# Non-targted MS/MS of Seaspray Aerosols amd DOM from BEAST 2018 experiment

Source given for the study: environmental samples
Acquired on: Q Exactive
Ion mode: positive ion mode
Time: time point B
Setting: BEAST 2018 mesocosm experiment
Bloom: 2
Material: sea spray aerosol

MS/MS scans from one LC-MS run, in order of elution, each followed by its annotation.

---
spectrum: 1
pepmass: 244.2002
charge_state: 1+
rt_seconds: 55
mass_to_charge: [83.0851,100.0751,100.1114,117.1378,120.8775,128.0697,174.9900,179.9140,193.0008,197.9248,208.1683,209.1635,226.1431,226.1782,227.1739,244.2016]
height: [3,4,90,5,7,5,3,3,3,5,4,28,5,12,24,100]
assignment: [null,"C5H10NO+","C6H14N+","C6H17N2+",null,"C6H10NO2+",null,null,null,null,null,"C12H21N2O+",null,null,"C12H23N2O2+","precursor"]
Interpretation: Likely formula C12H25N3O2 ([M+H]+, ion C12H26N3O2+). (p = 0.95).
Possible structures for C12H25N3O2 [M+H]+ (probability): N'-(6-aminohexyl)hexanediamide, NCCCCCCNC(=O)CCCCC(N)=O: 36%; something else: 64%

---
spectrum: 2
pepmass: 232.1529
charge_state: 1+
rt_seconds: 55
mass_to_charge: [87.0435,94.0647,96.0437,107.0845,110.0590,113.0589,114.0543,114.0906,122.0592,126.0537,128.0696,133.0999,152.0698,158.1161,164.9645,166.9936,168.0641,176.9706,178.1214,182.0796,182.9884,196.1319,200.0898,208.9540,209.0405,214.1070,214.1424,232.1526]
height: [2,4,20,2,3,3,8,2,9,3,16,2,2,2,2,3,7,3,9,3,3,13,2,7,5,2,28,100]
assignment: ["C4H7O2+","C6H8N+","C5H6NO+","C8H11+","C6H8NO+","C6H9O2+","C5H8NO2+","C6H12NO+","C7H8NO+","C6H8NO2+","C6H10NO2+","C10H13+","C8H10NO2+","C8H16NO2+",null,null,null,null,"C11H16NO+",null,null,"C11H18NO2+",null,null,null,null,"C11H20NO3+","precursor"]
Interpretation: The ion is C11H22NO4+. (p = 0.99)

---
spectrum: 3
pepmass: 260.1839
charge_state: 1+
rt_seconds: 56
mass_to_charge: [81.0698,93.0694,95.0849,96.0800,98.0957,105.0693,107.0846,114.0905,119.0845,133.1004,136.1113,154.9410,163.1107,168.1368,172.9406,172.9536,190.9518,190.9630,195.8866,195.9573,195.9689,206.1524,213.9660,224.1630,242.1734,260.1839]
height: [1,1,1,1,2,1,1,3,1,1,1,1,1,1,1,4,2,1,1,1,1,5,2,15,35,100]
assignment: [null,null,null,"C6H10N+","C6H12N+",null,"C8H11+","C6H12NO+",null,null,null,null,null,null,null,null,null,null,null,null,null,"C13H20NO+",null,"C13H22NO2+","C13H24NO3+","precursor"]
Interpretation: The ion is C13H26NO4+. (p = 1.00)

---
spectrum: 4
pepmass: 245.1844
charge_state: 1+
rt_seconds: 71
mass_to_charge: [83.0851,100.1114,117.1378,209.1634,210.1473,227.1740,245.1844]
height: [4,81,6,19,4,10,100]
assignment: ["C6H11+","C6H14N+","C6H17N2+","C12H21N2O+","C12H20NO2+","C12H23N2O2+","precursor"]
Interpretation: Likely formula C12H24N2O3 ([M+H]+, ion C12H25N2O3+). (p = 0.99).
Possible structures for C12H24N2O3 [M+H]+ (probability): 6-(6-aminohexylamino)-6-oxohexanoic acid, NCCCCCCNC(=O)CCCCC(=O)O (in silico): 22%; something else: 78%

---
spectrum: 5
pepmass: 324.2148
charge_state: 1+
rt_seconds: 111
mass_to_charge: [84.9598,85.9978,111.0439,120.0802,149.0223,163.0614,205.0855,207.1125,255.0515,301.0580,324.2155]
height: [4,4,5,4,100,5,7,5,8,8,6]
assignment: [null,null,"C6H7O2+",null,"C8H5O3+",null,null,null,null,null,"precursor"]
Interpretation: The ion is C18H30NO4+. (p = 0.97)

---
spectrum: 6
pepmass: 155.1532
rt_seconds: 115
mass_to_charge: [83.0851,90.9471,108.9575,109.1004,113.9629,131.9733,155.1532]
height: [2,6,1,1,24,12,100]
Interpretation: No annotation.

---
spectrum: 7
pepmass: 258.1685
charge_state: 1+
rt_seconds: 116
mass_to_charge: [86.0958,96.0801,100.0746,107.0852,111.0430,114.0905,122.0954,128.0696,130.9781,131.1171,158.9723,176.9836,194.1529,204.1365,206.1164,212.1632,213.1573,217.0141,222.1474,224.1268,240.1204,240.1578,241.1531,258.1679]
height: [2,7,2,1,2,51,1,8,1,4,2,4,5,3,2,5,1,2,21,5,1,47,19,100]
assignment: [null,"C6H10N+","C5H10NO+",null,"C6H7O2+","C6H12NO+",null,"C6H10NO2+",null,null,null,null,"C12H20NO+","C13H18NO+","C12H16NO2+","C12H22NO2+",null,null,"C13H20NO2+","C12H18NO3+",null,"C13H22NO3+",null,"precursor"]
Interpretation: The ion is C13H24NO4+. (p = 0.95)

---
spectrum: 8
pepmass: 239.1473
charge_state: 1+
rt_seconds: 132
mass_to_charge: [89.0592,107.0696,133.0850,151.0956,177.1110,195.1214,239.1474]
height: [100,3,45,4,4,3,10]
assignment: ["C4H9O2+",null,"C6H13O3+",null,"C8H17O4+",null,"precursor"]
Interpretation: The ion is C10H23O6+. May be an in-source fragment. (p = 1.00)

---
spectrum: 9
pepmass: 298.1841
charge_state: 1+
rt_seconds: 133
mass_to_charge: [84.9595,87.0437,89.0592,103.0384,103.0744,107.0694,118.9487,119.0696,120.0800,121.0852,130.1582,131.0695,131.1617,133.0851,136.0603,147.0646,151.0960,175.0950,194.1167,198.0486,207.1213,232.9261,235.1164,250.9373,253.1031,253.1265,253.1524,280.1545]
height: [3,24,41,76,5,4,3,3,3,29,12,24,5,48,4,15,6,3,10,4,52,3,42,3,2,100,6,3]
assignment: [null,"C4H7O2+","C4H9O2+","C4H7O3+","C5H11O2+","C4H11O3+",null,null,null,"C5H13O3+",null,"C6H11O3+",null,"C6H13O3+",null,"C6H11O4+","C6H15O4+",null,"C11H16NO2+",null,"C9H19O5+",null,"C10H19O6+",null,null,"C10H21O7+",null,null]
Interpretation: Likely formula C12H24O7 ([M+NH4]+, ion C12H28NO7+). (p = 0.97).
Possible structures for C12H24O7 [M+NH4]+ (probability): CCOC(=O)COCCOCCOCCOCCO: 48%; something else: 52%

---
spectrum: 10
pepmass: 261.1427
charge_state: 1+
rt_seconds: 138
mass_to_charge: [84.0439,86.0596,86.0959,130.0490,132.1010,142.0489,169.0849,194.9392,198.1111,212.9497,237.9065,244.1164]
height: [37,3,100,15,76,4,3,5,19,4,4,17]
assignment: ["C4H6NO+","C4H8NO+","C5H12N+","C5H8NO3+","C6H14NO2+","C6H8NO3+","C9H13O3+",null,"C10H16NO3+",null,null,"C11H18NO5+"]
Interpretation: Putatively gamma-Glutamylleucine (C11H20N2O5, [M+H]+): CC(C)CC(NC(=O)CCC(N)C(=O)O)C(=O)O Stereochemistry is not determined.

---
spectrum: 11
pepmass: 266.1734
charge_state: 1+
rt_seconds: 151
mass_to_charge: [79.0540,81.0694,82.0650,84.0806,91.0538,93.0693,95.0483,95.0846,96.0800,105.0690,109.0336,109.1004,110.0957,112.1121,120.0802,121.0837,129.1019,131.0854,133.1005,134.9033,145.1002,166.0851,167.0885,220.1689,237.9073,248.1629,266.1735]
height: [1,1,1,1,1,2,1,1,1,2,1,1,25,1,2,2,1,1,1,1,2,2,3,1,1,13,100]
assignment: ["C6H7+",null,null,null,null,"C7H9+",null,null,null,"C8H9+",null,null,"C7H12N+","C7H14N+","C8H10N+",null,null,null,null,null,"C11H13+","C9H12NO2+",null,"C14H22NO+",null,"C15H22NO2+","precursor"]
Interpretation: The ion is C15H24NO3+. (p = 1.00)

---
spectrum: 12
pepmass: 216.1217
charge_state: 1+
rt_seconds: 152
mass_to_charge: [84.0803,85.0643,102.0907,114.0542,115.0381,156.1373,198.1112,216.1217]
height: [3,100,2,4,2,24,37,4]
assignment: [null,"C5H9O+",null,null,null,null,"C10H16NO3+","precursor"]
Interpretation: Likely formula C10H17NO4 ([M+H]+, ion C10H18NO4+). (p = 0.99).
Possible structures for C10H17NO4 [M+H]+ (probability): CC(=O)CCCNC(=O)CCCC(=O)O (in silico): 8%; CC(=O)CCCC(=O)NCCCC(=O)O (in silico): 4%; something else: 88%

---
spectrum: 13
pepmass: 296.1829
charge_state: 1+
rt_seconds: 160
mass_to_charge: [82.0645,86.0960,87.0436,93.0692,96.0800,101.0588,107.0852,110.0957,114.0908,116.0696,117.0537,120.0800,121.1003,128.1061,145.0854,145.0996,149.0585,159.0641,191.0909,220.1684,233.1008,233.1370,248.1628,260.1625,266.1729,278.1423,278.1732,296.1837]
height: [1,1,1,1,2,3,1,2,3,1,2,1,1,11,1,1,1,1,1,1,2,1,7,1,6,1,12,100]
assignment: ["C5H8N+","C5H12N+","C4H7O2+","C7H9+","C6H10N+","C5H9O2+","C8H11+","C7H12N+","C6H12NO+","C5H10NO2+","C5H9O3+","C8H10N+","C9H13+","C7H14NO+","C7H13O3+","C11H13+","C9H9O2+","C7H11O4+",null,"C14H22NO+",null,null,"C15H22NO2+","C16H22NO2+","C15H24NO3+",null,"C16H24NO3+","precursor"]
Interpretation: Level 4: C16H26NO4+.

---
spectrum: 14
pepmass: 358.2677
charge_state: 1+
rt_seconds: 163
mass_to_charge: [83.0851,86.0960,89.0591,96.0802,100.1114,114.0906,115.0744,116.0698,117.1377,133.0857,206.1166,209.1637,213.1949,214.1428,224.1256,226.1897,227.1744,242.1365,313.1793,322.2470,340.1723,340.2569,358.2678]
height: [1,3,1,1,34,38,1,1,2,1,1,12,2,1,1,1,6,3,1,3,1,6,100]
assignment: [null,"C5H12N+",null,null,"C6H14N+","C6H12NO+",null,null,"C6H17N2+",null,null,"C12H21N2O+","C12H25N2O+",null,null,null,"C12H23N2O2+","C12H20NO4+",null,"C18H32N3O2+",null,"C18H34N3O3+","precursor"]
Interpretation: Likely formula C18H35N3O4 ([M+H]+, ion C18H36N3O4+). (p = 0.96).
Possible structures for C18H35N3O4 [M+H]+ (probability): 6-[6-(6-aminohexanoylamino)hexanoylamino]hexanoic acid, NCCCCCC(=O)NCCCCCC(=O)NCCCCCC(=O)O: 6%; NCCCCCCNC(=O)CCCCC(=O)NCCCCCC(=O)O (in silico): 5%; something else: 89%

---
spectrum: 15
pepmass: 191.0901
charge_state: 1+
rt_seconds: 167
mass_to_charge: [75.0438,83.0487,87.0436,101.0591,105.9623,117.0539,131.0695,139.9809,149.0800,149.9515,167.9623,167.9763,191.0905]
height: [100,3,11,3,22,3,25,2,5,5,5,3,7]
assignment: ["C3H7O2+",null,"C4H7O2+",null,null,null,"C6H11O3+",null,"C6H13O4+",null,null,null,"precursor"]
Interpretation: The ion is C8H15O5+. May be an in-source fragment. (p = 0.99)

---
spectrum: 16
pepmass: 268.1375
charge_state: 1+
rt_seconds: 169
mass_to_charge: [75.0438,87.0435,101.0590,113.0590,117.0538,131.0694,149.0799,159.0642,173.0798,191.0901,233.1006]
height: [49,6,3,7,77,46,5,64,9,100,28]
assignment: ["C3H7O2+","C4H7O2+",null,"C6H9O2+","C5H9O3+","C6H11O3+","C6H13O4+","C7H11O4+","C8H13O4+","C8H15O5+","C10H17O6+"]
Interpretation: Likely formula C10H18O7 ([M+NH4]+, ion C10H22NO7+). (p = 1.00).
Possible structures for C10H18O7 [M+NH4]+ (probability): CC(=O)OCC(CO)OC(CO)COC(C)=O: 16%; [2-acetyloxy-3-(2,3-dihydroxypropoxy)propyl] acetate, CC(=O)OCC(COCC(O)CO)OC(C)=O: 9%; [3-(3-acetyloxy-2-hydroxypropoxy)-2-hydroxypropyl] acetate, CC(=O)OCC(O)COCC(O)COC(C)=O: 5%; CC(=O)OCC(COC(CO)CO)OC(C)=O (in silico): 4%; [3-(2-acetyloxy-3-hydroxypropoxy)-2-hydroxypropyl] acetate, CC(=O)OCC(O)COCC(CO)OC(C)=O: 4%; something else: 62%

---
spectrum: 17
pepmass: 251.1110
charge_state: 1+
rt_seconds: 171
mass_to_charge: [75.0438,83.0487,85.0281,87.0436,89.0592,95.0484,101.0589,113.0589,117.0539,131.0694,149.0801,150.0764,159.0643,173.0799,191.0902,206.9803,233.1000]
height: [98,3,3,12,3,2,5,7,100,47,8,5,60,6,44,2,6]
assignment: ["C3H7O2+",null,null,"C4H7O2+",null,null,"C5H9O2+","C6H9O2+","C5H9O3+","C6H11O3+","C6H13O4+",null,"C7H11O4+","C8H13O4+","C8H15O5+",null,"C10H17O6+"]
Interpretation: Likely formula C10H18O7 ([M+H]+, ion C10H19O7+). Likely class: Glycerolipids. (p = 0.99).
Possible structures for C10H18O7 [M+H]+ (probability): [2-acetyloxy-3-(2,3-dihydroxypropoxy)propyl] acetate, CC(=O)OCC(COCC(O)CO)OC(C)=O: 8%; CC(=O)OCC(CO)OC(CO)COC(C)=O: 4%; [3-(3-acetyloxy-2-hydroxypropoxy)-2-hydroxypropyl] acetate, CC(=O)OCC(O)COCC(O)COC(C)=O: 3%; something else: 85%

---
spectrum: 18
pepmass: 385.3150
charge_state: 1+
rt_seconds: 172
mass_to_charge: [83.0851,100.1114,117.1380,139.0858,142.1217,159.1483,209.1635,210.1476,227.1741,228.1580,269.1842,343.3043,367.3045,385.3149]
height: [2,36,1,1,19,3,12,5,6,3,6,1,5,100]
assignment: ["C6H11+","C6H14N+",null,null,"C8H16NO+","C8H19N2O+","C12H21N2O+","C12H20NO2+","C12H23N2O2+","C12H22NO3+","C14H25N2O3+",null,"C20H39N4O2+","precursor"]
Interpretation: Likely formula C20H40N4O3 ([M+H]+, ion C20H41N4O3+). Likely class: Carboxylic acids and derivatives. (p = 0.99).
Possible structures for C20H40N4O3 [M+H]+ (probability): CC(=O)NCCCCCCNC(=O)CCCCC(=O)NCCCCCCN (in silico): 19%; something else: 81%

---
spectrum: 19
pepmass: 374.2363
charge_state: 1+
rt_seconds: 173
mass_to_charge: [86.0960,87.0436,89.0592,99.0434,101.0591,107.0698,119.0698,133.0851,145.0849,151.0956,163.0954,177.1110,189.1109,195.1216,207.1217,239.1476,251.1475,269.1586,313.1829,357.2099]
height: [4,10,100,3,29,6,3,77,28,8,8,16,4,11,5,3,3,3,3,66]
assignment: [null,"C4H7O2+","C4H9O2+",null,"C5H9O2+","C4H11O3+",null,"C6H13O3+","C7H13O3+","C6H15O4+","C7H15O4+","C8H17O4+","C9H17O4+","C8H19O5+",null,null,null,null,null,"C15H33O9+"]
Interpretation: Likely formula C15H32O9 ([M+NH4]+, ion C15H36NO9+). (p = 0.99)

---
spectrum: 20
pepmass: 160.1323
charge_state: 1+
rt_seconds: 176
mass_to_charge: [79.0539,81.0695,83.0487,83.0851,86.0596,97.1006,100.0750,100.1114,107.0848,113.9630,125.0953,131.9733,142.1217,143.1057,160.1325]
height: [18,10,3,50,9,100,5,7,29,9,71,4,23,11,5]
assignment: ["C6H7+","C6H9+",null,"C6H11+","C4H8NO+","C7H13+","C5H10NO+","C6H14N+","C8H11+",null,"C8H13O+",null,"C8H16NO+","C8H15O2+","precursor"]
Interpretation: The ion is C8H18NO2+. (p = 1.00)

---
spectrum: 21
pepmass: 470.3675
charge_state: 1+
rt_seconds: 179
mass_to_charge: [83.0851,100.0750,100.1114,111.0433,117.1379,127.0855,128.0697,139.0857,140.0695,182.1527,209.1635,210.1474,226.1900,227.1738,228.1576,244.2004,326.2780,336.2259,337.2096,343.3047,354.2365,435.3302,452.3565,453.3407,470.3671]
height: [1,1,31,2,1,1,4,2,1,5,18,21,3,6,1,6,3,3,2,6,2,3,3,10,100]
assignment: ["C6H11+",null,"C6H14N+","C6H7O2+","C6H17N2+",null,"C6H10NO2+","C7H11N2O+",null,"C11H20NO+","C12H21N2O+","C12H20NO2+","C12H24N3O+","C12H23N2O2+","C12H22NO3+","C12H26N3O2+","C18H36N3O2+",null,null,"C18H39N4O2+","C18H32N3O4+","C24H43N4O3+","C24H46N5O3+","C24H45N4O4+","precursor"]
Interpretation: Likely formula C24H47N5O4 ([M+H]+, ion C24H48N5O4+). (p = 0.99)

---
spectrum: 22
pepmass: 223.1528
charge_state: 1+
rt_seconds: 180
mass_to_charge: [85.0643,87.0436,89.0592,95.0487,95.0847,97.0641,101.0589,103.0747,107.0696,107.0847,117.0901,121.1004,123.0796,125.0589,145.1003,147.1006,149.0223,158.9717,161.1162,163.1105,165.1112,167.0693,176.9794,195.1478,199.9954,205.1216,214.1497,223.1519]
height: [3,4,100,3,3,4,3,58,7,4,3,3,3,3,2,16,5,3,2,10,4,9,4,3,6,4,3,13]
assignment: [null,"C4H7O2+","C4H9O2+",null,null,null,null,"C5H11O2+","C4H11O3+",null,null,null,null,null,null,"C7H15O3+",null,null,null,null,null,null,null,null,null,null,null,"precursor"]
Interpretation: Likely formula C10H22O5 ([M+H]+, ion C10H23O5+). (p = 0.95).
Possible structures for C10H22O5 [M+H]+ (probability): CC(O)COC(C)COCCOCCO (in silico): 16%; 2-[2-[2-(2-hydroxyethoxy)ethoxy]propoxy]propan-1-ol, CC(CO)OCC(C)OCCOCCO: 8%; CC(CO)OC(C)COCCOCCO (in silico): 3%; something else: 73%
